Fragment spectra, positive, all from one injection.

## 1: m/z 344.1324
strong (>30%): 280.1154 [C14H18NO5+ (loss of CH2O2 + H2O)] 308.1116 [C15H18NO6+ (loss of 2 H2O)] 326.1209 [C15H20NO7+ (loss of H2O)]
medium (5-30%): 84.0814 [C5H10N+] 86.0951 [C5H12N+] 97.0275 [C5H5O2+] 100.0738 113.0329 120.0810 [C8H10N+] 121.0678 138.1000 148.0737 [C9H10NO+ (loss of C6H12O7)] 163.0820 165.0531 [C9H9O3+ (loss of C6H13NO5)] 166.0858 [C9H12NO2+ (loss of C6H10O6)] 174.1206 182.0793 [C9H12NO3+ (loss of C6H10O5)] 194.0808 [C10H12NO3+ (loss of C5H10O5)] 196.0527 202.0855 [C12H12NO2+ (loss of C3H10O6)] 217.1244 247.2363 274.0208 309.1141 327.1205 327.1650 342.1595 344.1342 [C15H22NO8+ precursor]
Assignment: Tentative composition C15H22NO8+. Estimated probability 0.84. Retention time: 0.7 min.

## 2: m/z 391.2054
strong (>30%): 230.1380 [C11H20NO4+ (loss of C6H11NO4)] 355.1832 [C17H27N2O6+ (loss of 2 H2O)] 373.1934 [C17H29N2O7+ (loss of H2O)] 391.2075
medium (5-30%): 86.0980 110.0683 116.0708 [C5H10NO2+] 129.1028 [C6H13N2O+] 132.0949 136.0717 156.0646 [C7H10NO3+] 164.1070 [C10H14NO+] 168.1008 [C9H14NO2+] 194.1173 [C11H16NO2+ (loss of C6H15NO6)] 212.1251 229.1567 [C16H21O+ (loss of CH10N2O7)] 231.1412 245.1301 248.1482 [C11H22NO5+ (loss of C6H9NO3)] 307.1652 [C16H23N2O4+ (loss of CH8O4)] 308.1707 309.1773 356.1865 375.2086 389.2025
weak (<5%): 142.1272 373.1577 389.1482
Assignment: Likely formula C17H30N2O8 ([M+H]+, ion C17H31N2O8+). Estimated probability 0.93. Retention time: 2.1 min.

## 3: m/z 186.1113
strong (>30%): 126.0905 [C7H12NO+ (loss of C2H4O2)] 186.1111 [C9H16NO3+ precursor]
medium (5-30%): 83.0874 127.0948 140.1044
weak (<5%): 85.9169 98.0951 [C6H12N+ (loss of C3H4O3)] 117.9785 121.0992 122.0989 127.9781 130.0856 [C6H12NO2+ (loss of C3H4O)] 137.0543 141.0198 143.9959 155.0862 158.1160 [C8H16NO2+ (loss of CO)] 161.9562 163.0500 168.0968 174.0716 183.0737
Assignment: Likely formula C9H15NO3 ([M+H]+, ion C9H16NO3+). Estimated probability 0.93. Retention time: 2.9 min.

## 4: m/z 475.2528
strong (>30%): 136.0746 [C8H10NO+] 169.1324 [C9H17N2O+] 197.1282 [C10H17N2O2+] 360.1910 [C19H26N3O4+ (loss of C5H9NO2)] 475.2541 [C24H35N4O6+ precursor]
medium (5-30%): 86.0979 115.0854 [C5H11N2O+] 116.0702 [C5H10NO2+] 129.1025 [C6H13N2O+] 152.0763 156.0754 [C6H10N3O2+] 162.0546 [C9H8NO2+] 198.1246 215.1347 233.1279 [C13H17N2O2+] 234.1300 259.1057 [C14H15N2O3+] 261.1230 [C14H17N2O3+] 263.1404 279.1333 [C14H19N2O4+ (loss of C10H16N2O2)] 334.2123 358.1751 [C19H24N3O4+ (loss of C5H11NO2)] 359.1753 [C23H23N2O2+ (loss of CH12N2O4)] 361.1916 376.1837 [C19H26N3O5+ (loss of C5H9NO)] 457.1948 473.2410 473.2890
Assignment: Likely formula C24H34N4O6 ([M+H]+, ion C24H35N4O6+). Estimated probability 0.94. Retention time: 2.7 min.
Structure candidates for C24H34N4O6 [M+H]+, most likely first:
CC(C)C(N)C(=O)N1CCCC1C(=O)NC(Cc1ccc(O)cc1)C(=O)N1CCCC1C(=O)O (in silico) (11%)
something else (89%)

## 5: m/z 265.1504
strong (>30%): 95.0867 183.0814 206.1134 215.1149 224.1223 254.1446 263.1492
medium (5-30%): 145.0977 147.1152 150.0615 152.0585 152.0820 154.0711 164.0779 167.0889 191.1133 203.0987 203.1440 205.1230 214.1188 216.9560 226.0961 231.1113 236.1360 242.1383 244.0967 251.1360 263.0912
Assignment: Unknown. Retention time: 5.1 min.

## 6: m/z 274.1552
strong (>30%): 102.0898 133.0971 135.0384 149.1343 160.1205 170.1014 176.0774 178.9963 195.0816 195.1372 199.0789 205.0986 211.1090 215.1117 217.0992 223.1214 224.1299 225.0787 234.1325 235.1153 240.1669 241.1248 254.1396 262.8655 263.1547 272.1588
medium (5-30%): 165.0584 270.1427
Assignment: No annotation. Retention time: 5.5 min.

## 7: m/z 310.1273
strong (>30%): 292.1170 [C15H18NO5+ (loss of H2O)] 310.1258 [C15H20NO6+ precursor]
medium (5-30%): 86.0973 [C5H12N+] 99.0436 [C5H7O2+] 120.0813 [C8H10N+ (loss of C7H10O6)] 127.0359 129.0669 129.0961 132.0803 [C9H10N+ (loss of C6H10O6)] 136.0567 136.0740 [C8H10NO+ (loss of C7H10O5)] 156.0748 161.0668 166.0861 [C9H12NO2+ (loss of C6H8O4)] 177.1092 178.0834 182.0803 [C9H12NO3+ (loss of C6H8O3)] 194.0451 [C9H8NO4+ (loss of C6H12O2)] 215.1118 244.0909 246.1060 263.9526 264.1227 [C14H18NO4+ (loss of CH2O2)] 266.2544 282.1401 291.1615 293.1218 294.1338
Assignment: The ion is C15H20NO6+. Estimated probability 0.91. Retention time: 1.6 min.

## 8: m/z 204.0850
strong (>30%): 126.0555 [C6H8NO2+ (loss of C2H6O3)] 138.0540 [C7H8NO2+ (loss of CH6O3)] 144.0644 [C6H10NO3+ (loss of C2H4O2)] 186.0743 [C8H12NO4+ (loss of H2O)] 204.0870 [C8H14NO5+ precursor]
medium (5-30%): 84.0468 86.0968 [C5H12N+ (loss of C3H2O5)] 96.0462 98.0606 [C5H8NO+ (loss of C3H6O4)] 127.0557 132.1024 [C6H14NO2+ (loss of C2O3)] 157.1329 158.1367 160.0413 168.0658 [C8H10NO3+ (loss of 2 H2O)] 174.0621
weak (<5%): 87.0549 97.0295 116.0641 121.0795 121.9589 131.9755 132.1412 140.0777 145.9857 150.0548 [C8H8NO2+ (loss of 3 H2O)] 157.0707 191.1110
Assignment: The ion is C8H14NO5+. May be an in-source fragment. Estimated probability 1.00. Retention time: 1.6 min.

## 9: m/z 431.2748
strong (>30%): 159.1149 355.2613 373.2711 429.2605 431.2737 [C24H40NaO5+ precursor]
medium (5-30%): 131.0863 [C10H11+] 141.0920 147.1154 [C11H15+] 160.1189 161.0936 [C9H14NaO+] 171.1151 173.1292 175.1445 177.1293 191.1390 [C11H20NaO+] 193.1202 215.1792 [C16H23+] 241.1640 269.1762 315.2320 [C21H31O2+ (loss of C3H9NaO3)] 337.2440 343.2562 353.2518 356.2674 371.2520 [C22H36NaO3+ (loss of C2H4O2)] 391.2913 411.2311 413.3109
Assignment: The ion is C24H40NaO5+. Estimated probability 0.90. Retention time: 5.4 min.

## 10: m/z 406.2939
strong (>30%): 406.2937 [C24H40NO4+ precursor]
medium (5-30%): 353.2466 [C24H33O2+ (loss of 2 H2O + NH3)] 371.2590 [C24H35O3+ (loss of H2O + NH3)] 387.2499 388.2831 [C24H38NO3+ (loss of H2O)] 389.2807
weak (<5%): 117.0712 125.0962 [C8H13O+] 135.1175 [C10H15+] 145.1030 147.1154 [C11H15+] 149.0952 [C10H13O+] 157.0990 159.1156 [C12H15+] 161.1306 [C12H17+] 195.1148 [C15H15+] 195.1369 [C12H19O2+] 211.1449 335.2362 [C24H31O+ (loss of H9NO3)] 343.2615 [C23H35O2+ (loss of CH5NO2)] 355.2644 361.2879 369.2427 370.2717 [C24H36NO2+ (loss of 2 H2O)] 372.2630 373.2662 390.2690 404.2733
Assignment: The ion is C24H40NO4+. Estimated probability 0.97. Retention time: 4.3 min.
Structure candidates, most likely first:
3,7-Diketocholanic acid, CC(CCC(=O)O)C1CCC2C3C(=O)CC4CC(=O)CCC4(C)C3CCC12C as [M+NH4]+ (14%)
CC(CCC(=O)O)C1CCC2C3C(O)CC4CC(N)CCC4(C)C3CC(=O)C12C as [M+H]+ (11%)
CC(CCC(=O)O)C1CCC2C3NC(=O)CC4CC(O)CCC4(C)C3CCC12C as [M+H]+ (8%)
CC(CCC(=O)O)C1CC(=O)C2C3CCC4CC(=O)CCC4(C)C3CCC12C as [M+NH4]+ (4%)
something else (63%)

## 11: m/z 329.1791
strong (>30%): 116.0713 [C5H10NO2+] 186.1221 [C8H16N3O2+ (loss of C6H9NO3)] 214.1158 310.1265
medium (5-30%): 86.0964 [C5H12N+] 98.0241 [C4H4NO2+] 127.0850 [C6H11N2O+] 129.1033 132.0843 141.1010 [C7H13N2O+ (loss of C7H12N2O4)] 153.0651 [C7H9N2O2+ (loss of C7H16N2O3)] 154.0866 [C8H12NO2+ (loss of C6H13N3O3)] 169.0953 [C8H13N2O2+ (loss of C6H12N2O3)] 185.0817 185.1622 200.1033 211.1396 [C6H19N4O4+ (loss of C8H6O)] 215.1228 225.1165 [C6H17N4O5+ (loss of C8H8)] 243.1342 [C11H19N2O4+ (loss of C3H6N2O)] 244.0969 282.1337 292.1164 299.1034 321.1586 327.1462 327.1902 329.1768 [C14H25N4O5+ precursor]
Assignment: Likely formula C14H24N4O5 ([M+H]+, ion C14H25N4O5+). Estimated probability 0.94. Retention time: 1.8 min.
Structure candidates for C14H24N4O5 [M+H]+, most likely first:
Asn-Val-Pro, CC(C)C(NC(=O)C(N)CC(N)=O)C(=O)N1CCCC1C(=O)O (43%)
something else (57%)

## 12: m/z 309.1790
strong (>30%): 126.0913 [C7H12NO+ (loss of C9H13NO3)] 138.0903 [C8H12NO+ (loss of C8H13NO3)] 164.0690 [C9H10NO2+ (loss of C7H15NO2)] 182.0792 [C9H12NO3+ (loss of C7H13NO)] 291.1700 [C16H23N2O3+ (loss of H2O)] 309.1812 [C16H25N2O4+ precursor]
medium (5-30%): 83.0855 [C6H11+] 86.0976 127.0971 129.0719 136.0750 [C8H10NO+ (loss of C8H15NO3)] 137.0782 152.0690 [C8H10NO2+ (loss of C8H15NO2)] 153.0768 165.0711 166.0841 170.0784 175.1207 183.0794 [C13H11O+ (loss of C3H14N2O3)] 191.1218 246.1613 289.1541 290.1536 292.1676 298.1398 307.1071 307.1607 307.2012
Assignment: The ion is C16H25N2O4+. Estimated probability 0.94. Retention time: 3.3 min.

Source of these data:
Organism or sample type: Mus musculus
MS platform: maXis
Preparation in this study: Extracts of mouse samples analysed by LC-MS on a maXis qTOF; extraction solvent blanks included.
Model: STAM
Genotype: IgHEL transgenic
Title: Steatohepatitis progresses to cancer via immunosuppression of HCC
